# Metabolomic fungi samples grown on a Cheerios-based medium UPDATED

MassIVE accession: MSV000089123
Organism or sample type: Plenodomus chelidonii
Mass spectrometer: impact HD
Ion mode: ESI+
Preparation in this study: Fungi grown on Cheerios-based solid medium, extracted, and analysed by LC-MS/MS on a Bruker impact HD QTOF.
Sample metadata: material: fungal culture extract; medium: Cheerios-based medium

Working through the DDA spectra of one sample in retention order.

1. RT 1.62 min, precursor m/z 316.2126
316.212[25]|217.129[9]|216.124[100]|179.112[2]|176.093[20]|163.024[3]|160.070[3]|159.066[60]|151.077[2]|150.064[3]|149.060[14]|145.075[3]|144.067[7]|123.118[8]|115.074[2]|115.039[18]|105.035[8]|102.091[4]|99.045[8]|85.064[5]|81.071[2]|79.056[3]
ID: Likely formula C16H29NO5 ([M+H]+, ion C16H30NO5+). (p = 0.97).
Chance of each structure for C16H29NO5 [M+H]+: COC(=O)CCC(=O)OCCN1C(C)(C)CC(O)CC1(C)C 0.63 | C=C(CC(=O)OC)OOCCN1C(C)(C)CC(O)CC1(C)C 0.06 | COC(=O)CCC(=O)OCCN1C(C)(C)CCC(O)C1(C)C 0.03 | not listed 0.28
Peak formulas, by exact mass: m/z 99.045 C5H7O2+ | m/z 105.035 C7H5O+ | m/z 115.039 C5H7O3+ | m/z 123.118 C9H15+ | m/z 149.060 C9H9O2+ | m/z 159.066 C7H11O4+ | m/z 176.093 C7H14NO4+ | m/z 216.124 C10H18NO4+ | m/z 316.212 C16H30NO5+ (precursor)

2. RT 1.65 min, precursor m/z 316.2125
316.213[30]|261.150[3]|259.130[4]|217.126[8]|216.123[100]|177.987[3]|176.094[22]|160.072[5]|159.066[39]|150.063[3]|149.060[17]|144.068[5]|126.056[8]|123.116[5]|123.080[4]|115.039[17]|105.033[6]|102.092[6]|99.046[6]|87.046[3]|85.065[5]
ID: Likely formula C16H29NO5 ([M+H]+, ion C16H30NO5+). (p = 0.96).
Chance of each structure for C16H29NO5 [M+H]+: COC(=O)CCC(=O)OCCN1C(C)(C)CC(O)CC1(C)C 0.62 | C=C(CC(=O)OC)OOCCN1C(C)(C)CC(O)CC1(C)C 0.06 | COC(=O)CCC(=O)OCCN1C(C)(C)CCC(O)C1(C)C 0.03 | not listed 0.29
Peak formulas, by exact mass: m/z 85.065 C5H9O+ | m/z 102.092 C5H12NO+ | m/z 105.033 C7H5O+ | m/z 115.039 C5H7O3+ | m/z 123.080 C8H11O+ | m/z 126.056 C6H8NO2+ | m/z 149.060 C9H9O2+ | m/z 159.066 C7H11O4+ | m/z 216.123 C10H18NO4+ | m/z 316.213 C16H30NO5+ (precursor)

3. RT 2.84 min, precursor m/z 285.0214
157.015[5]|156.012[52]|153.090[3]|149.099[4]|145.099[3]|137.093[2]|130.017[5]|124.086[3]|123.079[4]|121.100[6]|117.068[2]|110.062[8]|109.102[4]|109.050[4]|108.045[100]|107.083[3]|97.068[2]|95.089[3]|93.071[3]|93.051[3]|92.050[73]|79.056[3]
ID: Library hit: Sulfachloropyridazine; C10H9ClN4O2S; [M+H]+; Nc1ccc(S(=O)(=O)Nc2ccc(Cl)nn2)cc1.
Peak formulas, by exact mass: m/z 92.050 C6H6N+ | m/z 108.045 C6H6NO+ | m/z 130.017 C4H5ClN3+ | m/z 156.012 C6H6NO2S+

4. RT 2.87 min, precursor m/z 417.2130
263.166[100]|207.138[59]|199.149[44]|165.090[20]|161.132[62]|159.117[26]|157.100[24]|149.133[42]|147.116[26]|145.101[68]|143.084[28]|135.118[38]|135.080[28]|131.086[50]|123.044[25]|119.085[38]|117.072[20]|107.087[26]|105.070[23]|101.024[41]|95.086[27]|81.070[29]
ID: Likely formula C20H32O9 ([M+H]+, ion C20H33O9+). (p = 0.94).
Peak formulas, by exact mass: m/z 81.070 C6H9+ | m/z 95.086 C7H11+ | m/z 101.024 C4H5O3+ | m/z 105.070 C8H9+ | m/z 107.087 C8H11+ | m/z 119.085 C9H11+ | m/z 131.086 C10H11+ | m/z 135.118 C10H15+ | m/z 145.101 C11H13+ | m/z 149.133 C11H17+ | m/z 159.117 C12H15+ | m/z 199.149 C15H19+ | m/z 207.138 C13H19O2+ | m/z 263.166 C16H23O3+

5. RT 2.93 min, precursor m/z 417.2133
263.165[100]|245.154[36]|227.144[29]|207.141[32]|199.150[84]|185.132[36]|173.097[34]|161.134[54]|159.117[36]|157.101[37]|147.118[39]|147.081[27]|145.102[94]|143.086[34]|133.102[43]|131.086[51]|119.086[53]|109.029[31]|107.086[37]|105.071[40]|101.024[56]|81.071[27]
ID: Likely formula C20H32O9 ([M+H]+, ion C20H33O9+). (p = 0.94).
Peak formulas, by exact mass: m/z 81.071 C6H9+ | m/z 101.024 C4H5O3+ | m/z 105.071 C8H9+ | m/z 107.086 C8H11+ | m/z 109.029 C6H5O2+ | m/z 119.086 C9H11+ | m/z 131.086 C10H11+ | m/z 133.102 C10H13+ | m/z 143.086 C11H11+ | m/z 145.102 C11H13+ | m/z 147.081 C10H11O+ | m/z 147.118 C11H15+ | m/z 157.101 C12H13+ | m/z 159.117 C12H15+ | m/z 161.134 C12H17+ | m/z 173.097 C12H13O+ | m/z 199.150 C15H19+ | m/z 227.144 C16H19O+ | m/z 263.165 C16H23O3+

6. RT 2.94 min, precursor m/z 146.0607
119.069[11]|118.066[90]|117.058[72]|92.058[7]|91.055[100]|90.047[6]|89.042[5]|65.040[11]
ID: The ion is C9H8NO+. (p = 1.00).
Peak formulas, by exact mass: m/z 91.055 C7H7+ loss of C2HNO | m/z 117.058 C8H7N+• | m/z 118.066 C8H8N+ loss of CO

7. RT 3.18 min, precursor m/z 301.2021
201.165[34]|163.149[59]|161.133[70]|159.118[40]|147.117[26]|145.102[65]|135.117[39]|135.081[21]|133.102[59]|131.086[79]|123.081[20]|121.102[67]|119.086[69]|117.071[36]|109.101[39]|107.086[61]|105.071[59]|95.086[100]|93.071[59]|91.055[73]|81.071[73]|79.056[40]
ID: Likely formula C16H28O5 ([M+H]+, ion C16H29O5+). (p = 0.83).
Peak formulas, by exact mass: m/z 81.071 C6H9+ | m/z 91.055 C7H7+ | m/z 93.071 C7H9+ | m/z 95.086 C7H11+ | m/z 105.071 C8H9+ | m/z 107.086 C8H11+ | m/z 109.101 C8H13+ | m/z 117.071 C9H9+ | m/z 119.086 C9H11+ | m/z 121.102 C9H13+ | m/z 123.081 C8H11O+ | m/z 131.086 C10H11+ | m/z 133.102 C10H13+ | m/z 135.081 C9H11O+ | m/z 135.117 C10H15+ | m/z 145.102 C11H13+ | m/z 147.117 C11H15+ | m/z 159.118 C12H15+ | m/z 161.133 C12H17+ | m/z 163.149 C12H19+ | m/z 201.165 C15H21+

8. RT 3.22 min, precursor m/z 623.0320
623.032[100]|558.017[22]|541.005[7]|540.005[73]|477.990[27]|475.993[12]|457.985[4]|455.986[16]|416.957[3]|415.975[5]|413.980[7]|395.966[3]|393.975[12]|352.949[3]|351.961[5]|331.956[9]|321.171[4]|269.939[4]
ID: No annotation.

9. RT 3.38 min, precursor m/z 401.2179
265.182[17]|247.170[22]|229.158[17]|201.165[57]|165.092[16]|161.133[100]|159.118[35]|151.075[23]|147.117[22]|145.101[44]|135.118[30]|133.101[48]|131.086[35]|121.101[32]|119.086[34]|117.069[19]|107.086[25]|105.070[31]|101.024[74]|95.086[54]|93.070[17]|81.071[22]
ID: Likely formula C20H32O8 ([M+H]+, ion C20H33O8+). (p = 0.97).
Chance of each structure for C20H32O8 [M+H]+: Berkeleylactone G, CC1OC(=O)C=CC(O)C(OC(=O)CCC(=O)O)CCCCCCCCC1O 0.24 | Mangiferaelactone, CCCCCCCC1OC(=O)CCC(OC(=O)CCC(=O)O)C=CC(O)C1O 0.09 | Berkeleylactone H, O=C(O)CCC(=O)OC1CCCCCCCCCC(CO)OC(=O)C=CC1O 0.07 | not listed 0.60
Peak formulas, by exact mass: m/z 93.070 C7H9+ | m/z 95.086 C7H11+ | m/z 101.024 C4H5O3+ | m/z 105.070 C8H9+ | m/z 107.086 C8H11+ | m/z 119.086 C9H11+ | m/z 121.101 C9H13+ | m/z 131.086 C10H11+ | m/z 133.101 C10H13+ | m/z 135.118 C10H15+ | m/z 145.101 C11H13+ | m/z 147.117 C11H15+ | m/z 159.118 C12H15+ | m/z 161.133 C12H17+ | m/z 165.092 C10H13O2+ | m/z 201.165 C15H21+ | m/z 247.170 C16H23O2+ | m/z 265.182 C16H25O3+

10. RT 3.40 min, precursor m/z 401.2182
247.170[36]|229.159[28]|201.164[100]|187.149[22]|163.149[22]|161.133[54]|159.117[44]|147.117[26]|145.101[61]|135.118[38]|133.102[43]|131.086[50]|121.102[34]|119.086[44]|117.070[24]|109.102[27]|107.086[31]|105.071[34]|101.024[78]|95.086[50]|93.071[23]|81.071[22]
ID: Likely formula C20H32O8 ([M+H]+, ion C20H33O8+). (p = 0.97).
Chance of each structure for C20H32O8 [M+H]+: Berkeleylactone G, CC1OC(=O)C=CC(O)C(OC(=O)CCC(=O)O)CCCCCCCCC1O 0.24 | Mangiferaelactone, CCCCCCCC1OC(=O)CCC(OC(=O)CCC(=O)O)C=CC(O)C1O 0.09 | Berkeleylactone H, O=C(O)CCC(=O)OC1CCCCCCCCCC(CO)OC(=O)C=CC1O 0.07 | not listed 0.60
Peak formulas, by exact mass: m/z 81.071 C6H9+ | m/z 93.071 C7H9+ | m/z 95.086 C7H11+ | m/z 101.024 C4H5O3+ | m/z 105.071 C8H9+ | m/z 107.086 C8H11+ | m/z 109.102 C8H13+ | m/z 117.070 C9H9+ | m/z 119.086 C9H11+ | m/z 121.102 C9H13+ | m/z 131.086 C10H11+ | m/z 133.102 C10H13+ | m/z 135.118 C10H15+ | m/z 145.101 C11H13+ | m/z 147.117 C11H15+ | m/z 159.117 C12H15+ | m/z 161.133 C12H17+ | m/z 163.149 C12H19+ | m/z 187.149 C14H19+ | m/z 201.164 C15H21+ | m/z 247.170 C16H23O2+

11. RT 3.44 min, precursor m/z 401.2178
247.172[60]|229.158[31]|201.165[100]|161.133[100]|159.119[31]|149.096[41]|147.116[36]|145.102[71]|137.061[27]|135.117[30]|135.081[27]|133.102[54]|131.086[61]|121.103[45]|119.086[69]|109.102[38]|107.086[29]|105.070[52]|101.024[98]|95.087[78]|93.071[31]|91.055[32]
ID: Likely formula C20H32O8 ([M+H]+, ion C20H33O8+). (p = 0.98).
Chance of each structure for C20H32O8 [M+H]+: Berkeleylactone G, CC1OC(=O)C=CC(O)C(OC(=O)CCC(=O)O)CCCCCCCCC1O 0.24 | Mangiferaelactone, CCCCCCCC1OC(=O)CCC(OC(=O)CCC(=O)O)C=CC(O)C1O 0.09 | Berkeleylactone H, O=C(O)CCC(=O)OC1CCCCCCCCCC(CO)OC(=O)C=CC1O 0.07 | not listed 0.60
Peak formulas, by exact mass: m/z 91.055 C7H7+ | m/z 93.071 C7H9+ | m/z 95.087 C7H11+ | m/z 101.024 C4H5O3+ | m/z 105.070 C8H9+ | m/z 107.086 C8H11+ | m/z 109.102 C8H13+ | m/z 119.086 C9H11+ | m/z 131.086 C10H11+ | m/z 133.102 C10H13+ | m/z 135.081 C9H11O+ | m/z 135.117 C10H15+ | m/z 145.102 C11H13+ | m/z 159.119 C12H15+ | m/z 161.133 C12H17+ | m/z 201.165 C15H21+

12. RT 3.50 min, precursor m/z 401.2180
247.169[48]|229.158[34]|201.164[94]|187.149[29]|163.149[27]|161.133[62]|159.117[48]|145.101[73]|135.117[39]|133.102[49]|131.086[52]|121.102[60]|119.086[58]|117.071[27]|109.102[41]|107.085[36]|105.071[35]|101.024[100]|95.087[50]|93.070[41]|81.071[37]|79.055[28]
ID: Likely formula C20H32O8 ([M+H]+, ion C20H33O8+). (p = 0.97).
Chance of each structure for C20H32O8 [M+H]+: Berkeleylactone G, CC1OC(=O)C=CC(O)C(OC(=O)CCC(=O)O)CCCCCCCCC1O 0.24 | Mangiferaelactone, CCCCCCCC1OC(=O)CCC(OC(=O)CCC(=O)O)C=CC(O)C1O 0.09 | Berkeleylactone H, O=C(O)CCC(=O)OC1CCCCCCCCCC(CO)OC(=O)C=CC1O 0.07 | not listed 0.60
Peak formulas, by exact mass: m/z 79.055 C6H7+ | m/z 81.071 C6H9+ | m/z 93.070 C7H9+ | m/z 95.087 C7H11+ | m/z 101.024 C4H5O3+ | m/z 105.071 C8H9+ | m/z 107.085 C8H11+ | m/z 109.102 C8H13+ | m/z 117.071 C9H9+ | m/z 119.086 C9H11+ | m/z 121.102 C9H13+ | m/z 131.086 C10H11+ | m/z 133.102 C10H13+ | m/z 135.117 C10H15+ | m/z 145.101 C11H13+ | m/z 159.117 C12H15+ | m/z 161.133 C12H17+ | m/z 163.149 C12H19+ | m/z 187.149 C14H19+ | m/z 201.164 C15H21+

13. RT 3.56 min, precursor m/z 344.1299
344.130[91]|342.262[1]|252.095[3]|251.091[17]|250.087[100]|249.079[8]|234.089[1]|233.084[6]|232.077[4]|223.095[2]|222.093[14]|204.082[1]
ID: Likely formula C22H17NO3 ([M+H]+, ion C22H18NO3+). (p = 0.96).
Peak formulas, by exact mass: m/z 222.093 C15H12NO+ | m/z 250.087 C16H12NO2+ loss of C6H6O | m/z 344.130 C22H18NO3+ (precursor)

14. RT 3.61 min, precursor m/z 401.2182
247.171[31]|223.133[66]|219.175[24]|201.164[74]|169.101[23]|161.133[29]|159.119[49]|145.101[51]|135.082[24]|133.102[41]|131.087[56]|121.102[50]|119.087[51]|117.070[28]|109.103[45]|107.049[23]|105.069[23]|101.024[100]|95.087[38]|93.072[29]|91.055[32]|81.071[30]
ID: Likely formula C20H32O8 ([M+H]+, ion C20H33O8+). (p = 0.97).
Chance of each structure for C20H32O8 [M+H]+: Berkeleylactone G, CC1OC(=O)C=CC(O)C(OC(=O)CCC(=O)O)CCCCCCCCC1O 0.24 | Mangiferaelactone, CCCCCCCC1OC(=O)CCC(OC(=O)CCC(=O)O)C=CC(O)C1O 0.09 | Berkeleylactone H, O=C(O)CCC(=O)OC1CCCCCCCCCC(CO)OC(=O)C=CC1O 0.07 | not listed 0.60
Peak formulas, by exact mass: m/z 81.071 C6H9+ | m/z 91.055 C7H7+ | m/z 101.024 C4H5O3+ | m/z 107.049 C7H7O+ | m/z 109.103 C8H13+ | m/z 117.070 C9H9+ | m/z 119.087 C9H11+ | m/z 121.102 C9H13+ | m/z 131.087 C10H11+ | m/z 133.102 C10H13+ | m/z 135.082 C9H11O+ | m/z 159.119 C12H15+ | m/z 161.133 C12H17+ | m/z 201.164 C15H21+ | m/z 219.175 C15H23O+ | m/z 223.133 C13H19O3+ | m/z 247.171 C16H23O2+

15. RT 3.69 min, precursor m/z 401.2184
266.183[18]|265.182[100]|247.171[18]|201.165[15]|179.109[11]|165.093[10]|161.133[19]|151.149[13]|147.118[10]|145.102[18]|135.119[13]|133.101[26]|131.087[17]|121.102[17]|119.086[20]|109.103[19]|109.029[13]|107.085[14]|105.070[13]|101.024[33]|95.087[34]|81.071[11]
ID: Likely formula C20H32O8 ([M+H]+, ion C20H33O8+). (p = 0.95).
Chance of each structure for C20H32O8 [M+H]+: Berkeleylactone G, CC1OC(=O)C=CC(O)C(OC(=O)CCC(=O)O)CCCCCCCCC1O 0.24 | Mangiferaelactone, CCCCCCCC1OC(=O)CCC(OC(=O)CCC(=O)O)C=CC(O)C1O 0.09 | Berkeleylactone H, O=C(O)CCC(=O)OC1CCCCCCCCCC(CO)OC(=O)C=CC1O 0.07 | not listed 0.60
Peak formulas, by exact mass: m/z 95.087 C7H11+ | m/z 101.024 C4H5O3+ | m/z 105.070 C8H9+ | m/z 109.029 C6H5O2+ | m/z 119.086 C9H11+ | m/z 121.102 C9H13+ | m/z 131.087 C10H11+ | m/z 133.101 C10H13+ | m/z 145.102 C11H13+ | m/z 147.118 C11H15+ | m/z 151.149 C11H19+ | m/z 161.133 C12H17+ | m/z 165.093 C10H13O2+ | m/z 201.165 C15H21+ | m/z 247.171 C16H23O2+ | m/z 265.182 C16H25O3+

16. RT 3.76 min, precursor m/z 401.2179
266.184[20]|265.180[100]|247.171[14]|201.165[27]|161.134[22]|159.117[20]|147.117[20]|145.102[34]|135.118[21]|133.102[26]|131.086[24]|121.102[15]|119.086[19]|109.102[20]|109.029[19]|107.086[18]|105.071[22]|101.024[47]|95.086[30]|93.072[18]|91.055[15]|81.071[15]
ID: Likely formula C20H32O8 ([M+H]+, ion C20H33O8+). (p = 0.97).
Chance of each structure for C20H32O8 [M+H]+: Berkeleylactone G, CC1OC(=O)C=CC(O)C(OC(=O)CCC(=O)O)CCCCCCCCC1O 0.24 | Mangiferaelactone, CCCCCCCC1OC(=O)CCC(OC(=O)CCC(=O)O)C=CC(O)C1O 0.09 | Berkeleylactone H, O=C(O)CCC(=O)OC1CCCCCCCCCC(CO)OC(=O)C=CC1O 0.07 | not listed 0.60
Peak formulas, by exact mass: m/z 81.071 C6H9+ | m/z 91.055 C7H7+ | m/z 95.086 C7H11+ | m/z 101.024 C4H5O3+ | m/z 105.071 C8H9+ | m/z 107.086 C8H11+ | m/z 109.029 C6H5O2+ | m/z 109.102 C8H13+ | m/z 119.086 C9H11+ | m/z 121.102 C9H13+ | m/z 131.086 C10H11+ | m/z 133.102 C10H13+ | m/z 135.118 C10H15+ | m/z 145.102 C11H13+ | m/z 147.117 C11H15+ | m/z 159.117 C12H15+ | m/z 161.134 C12H17+ | m/z 201.165 C15H21+ | m/z 247.171 C16H23O2+ | m/z 265.180 C16H25O3+

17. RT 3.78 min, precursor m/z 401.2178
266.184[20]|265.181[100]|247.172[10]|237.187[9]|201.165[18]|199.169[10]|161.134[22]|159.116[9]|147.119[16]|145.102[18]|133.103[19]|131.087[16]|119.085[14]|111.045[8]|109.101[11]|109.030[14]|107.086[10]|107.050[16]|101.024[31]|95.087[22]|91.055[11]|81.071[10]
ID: Likely formula C20H32O8 ([M+H]+, ion C20H33O8+). (p = 0.95).
Chance of each structure for C20H32O8 [M+H]+: Berkeleylactone G, CC1OC(=O)C=CC(O)C(OC(=O)CCC(=O)O)CCCCCCCCC1O 0.24 | Mangiferaelactone, CCCCCCCC1OC(=O)CCC(OC(=O)CCC(=O)O)C=CC(O)C1O 0.09 | Berkeleylactone H, O=C(O)CCC(=O)OC1CCCCCCCCCC(CO)OC(=O)C=CC1O 0.07 | not listed 0.60
Peak formulas, by exact mass: m/z 81.071 C6H9+ | m/z 91.055 C7H7+ | m/z 95.087 C7H11+ | m/z 101.024 C4H5O3+ | m/z 107.050 C7H7O+ | m/z 107.086 C8H11+ | m/z 109.030 C6H5O2+ | m/z 109.101 C8H13+ | m/z 111.045 C6H7O2+ | m/z 119.085 C9H11+ | m/z 131.087 C10H11+ | m/z 133.103 C10H13+ | m/z 145.102 C11H13+ | m/z 161.134 C12H17+ | m/z 201.165 C15H21+ | m/z 237.187 C15H25O2+ | m/z 265.181 C16H25O3+

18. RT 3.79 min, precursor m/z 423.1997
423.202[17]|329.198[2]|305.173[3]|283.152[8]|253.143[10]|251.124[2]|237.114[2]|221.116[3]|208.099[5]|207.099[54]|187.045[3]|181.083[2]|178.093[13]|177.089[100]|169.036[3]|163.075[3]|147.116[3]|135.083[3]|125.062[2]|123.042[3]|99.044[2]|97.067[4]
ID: Likely formula C20H32O8 ([M+Na]+, ion C20H32NaO8+). Another ion of the same compound would help confirm this. (p = 0.90).
Peak formulas, by exact mass: m/z 177.089 C9H14NaO2+ | m/z 207.099 C10H16NaO3+ | m/z 253.143 C12H22NaO4+ | m/z 283.152 C13H24NaO5+ | m/z 423.202 C20H32NaO8+ (precursor)

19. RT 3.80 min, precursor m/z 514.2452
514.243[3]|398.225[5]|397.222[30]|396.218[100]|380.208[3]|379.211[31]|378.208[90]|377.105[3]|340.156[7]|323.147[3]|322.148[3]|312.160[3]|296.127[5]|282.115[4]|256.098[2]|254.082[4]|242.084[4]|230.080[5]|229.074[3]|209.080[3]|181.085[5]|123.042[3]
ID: Unknown.

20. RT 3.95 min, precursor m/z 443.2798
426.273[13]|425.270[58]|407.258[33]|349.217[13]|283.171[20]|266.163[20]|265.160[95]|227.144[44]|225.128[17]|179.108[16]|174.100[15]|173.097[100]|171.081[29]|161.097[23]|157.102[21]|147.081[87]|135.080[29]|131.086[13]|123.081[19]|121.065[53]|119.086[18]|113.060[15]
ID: Likely formula C27H38O5 ([M+H]+, ion C27H39O5+). (p = 0.92).
Peak formulas, by exact mass: m/z 113.060 C6H9O2+ | m/z 119.086 C9H11+ | m/z 121.065 C8H9O+ | m/z 123.081 C8H11O+ | m/z 131.086 C10H11+ | m/z 135.080 C9H11O+ | m/z 147.081 C10H11O+ | m/z 157.102 C12H13+ | m/z 161.097 C11H13O+ | m/z 171.081 C12H11O+ | m/z 173.097 C12H13O+ | m/z 179.108 C11H15O2+ | m/z 225.128 C16H17O+ | m/z 227.144 C16H19O+ | m/z 265.160 C19H21O+ | m/z 283.171 C19H23O2+ | m/z 349.217 C24H29O2+ loss of C3H10O3 | m/z 407.258 C27H35O3+ loss of 2 H2O | m/z 425.270 C27H37O4+ loss of H2O
